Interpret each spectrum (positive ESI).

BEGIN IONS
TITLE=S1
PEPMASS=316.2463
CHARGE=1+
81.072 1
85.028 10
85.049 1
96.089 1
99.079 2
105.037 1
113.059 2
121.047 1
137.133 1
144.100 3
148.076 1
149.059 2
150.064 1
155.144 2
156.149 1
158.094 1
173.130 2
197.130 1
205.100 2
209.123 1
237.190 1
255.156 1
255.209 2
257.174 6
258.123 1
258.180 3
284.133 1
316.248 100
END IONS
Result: acylcarnitine; CAR 10:0; C17H33NO4; [M+H]+. tR 4.3 min.
Peak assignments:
316.248: C17H34NO4+ precursor
257.174: C14H25O4+
155.144: C10H19O+
149.059: C9H9O2+
148.076: C9H10NO+
144.100: C7H14NO2+
137.133: C10H17+
113.059: C6H9O2+
99.079: C6H11O+
85.028: C4H5O2+

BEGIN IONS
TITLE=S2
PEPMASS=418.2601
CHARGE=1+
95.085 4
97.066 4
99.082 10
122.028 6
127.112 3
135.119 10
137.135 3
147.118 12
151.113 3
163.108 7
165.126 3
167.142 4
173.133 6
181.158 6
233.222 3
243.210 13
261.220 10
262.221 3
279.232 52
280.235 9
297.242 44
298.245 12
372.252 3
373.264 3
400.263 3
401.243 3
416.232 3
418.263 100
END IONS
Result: Likely formula C21H39NO5S ([M+H]+, ion C21H40NO5S+). Likely class: Fatty Acyls. Confidence 0.96. tR 4.3 min.
Peak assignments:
418.263: C21H40NO5S+ precursor
297.242: C18H33O3+
279.232: C18H31O2+
261.220: C18H29O+
243.210: C18H27+
181.158: C12H21O+
173.133: C13H17+
167.142: C11H19O+
165.126: C11H17O+
151.113: C10H15O+
147.118: C11H15+
135.119: C10H15+
127.112: C8H15O+
122.028: C3H8NO2S+
99.082: C6H11O+
97.066: C6H9O+
95.085: C7H11+

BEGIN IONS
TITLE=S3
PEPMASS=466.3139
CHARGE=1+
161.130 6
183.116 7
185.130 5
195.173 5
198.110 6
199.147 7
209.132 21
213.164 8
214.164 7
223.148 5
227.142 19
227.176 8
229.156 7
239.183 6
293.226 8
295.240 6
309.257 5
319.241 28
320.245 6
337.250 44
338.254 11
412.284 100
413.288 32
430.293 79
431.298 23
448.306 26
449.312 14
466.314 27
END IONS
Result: [M+H]+, C26H43NO6, CC(CCC(=O)NCC(=O)O)C1CCC2C3C(O)CC4CC(O)CCC4(C)C3CC(O)C12C, glycocholic acid [level 2]. Belongs to Steroids and steroid derivatives. tR 4.2 min.
Peak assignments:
466.314: C26H44NO6+ precursor
448.306: C26H42NO5+
430.293: C26H40NO4+
412.284: C26H38NO3+
337.250: C24H33O+
319.241: C24H31+
229.156: C16H21O+
227.142: C16H19O+
223.148: C17H19+
213.164: C16H21+
209.132: C16H17+
199.147: C15H19+
183.116: C14H15+

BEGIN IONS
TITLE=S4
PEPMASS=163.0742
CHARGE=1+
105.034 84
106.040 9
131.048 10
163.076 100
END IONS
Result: Ion formula C10H11O2+; adduct and structure open. Possibly formed in the source. Confidence 1.00. tR 4.0 min.
Peak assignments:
163.076: C10H11O2+ precursor
131.048: C9H7O+
105.034: C7H5O+

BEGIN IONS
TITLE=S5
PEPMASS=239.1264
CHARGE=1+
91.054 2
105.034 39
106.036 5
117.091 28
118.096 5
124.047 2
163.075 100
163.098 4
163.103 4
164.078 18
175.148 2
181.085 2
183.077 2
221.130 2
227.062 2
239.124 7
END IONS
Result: Likely formula C13H18O4 ([M+H]+, ion C13H19O4+). Likely class: Benzene and substituted derivatives. Confidence 0.96. tR 4.1 min.
Peak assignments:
163.098: C7H15O4+
163.075: C10H11O2+
117.091: C6H13O2+
105.034: C7H5O+
Chance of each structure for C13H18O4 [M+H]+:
30% 1-(2-hydroxypropoxy)propan-2-yl benzoate, CC(O)COCC(C)OC(=O)c1ccccc1
12% 3-(3-hydroxypropoxy)propyl benzoate, O=C(OCCCOCCCO)c1ccccc1
6% 2-(2-hydroxypropoxy)propyl benzoate, CC(O)COC(C)COC(=O)c1ccccc1
6% 1-(1-hydroxypropan-2-yloxy)propan-2-yl benzoate, CC(CO)OCC(C)OC(=O)c1ccccc1
3% 2-(1-hydroxypropan-2-yloxy)propyl benzoate, CC(CO)OC(C)COC(=O)c1ccccc1
43% none of these

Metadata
Sample origin: Homo sapiens
Instrument: maXis
Study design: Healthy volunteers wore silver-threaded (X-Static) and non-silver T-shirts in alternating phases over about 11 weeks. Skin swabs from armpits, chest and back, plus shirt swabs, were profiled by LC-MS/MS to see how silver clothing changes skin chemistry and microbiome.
Run details: clinical group: healthy; method: reverse phase C18, positive ESI, Maxis Impact II; time: Week 3; material: skin swab, armpit
Dataset: Lululemon clothes study
MassIVE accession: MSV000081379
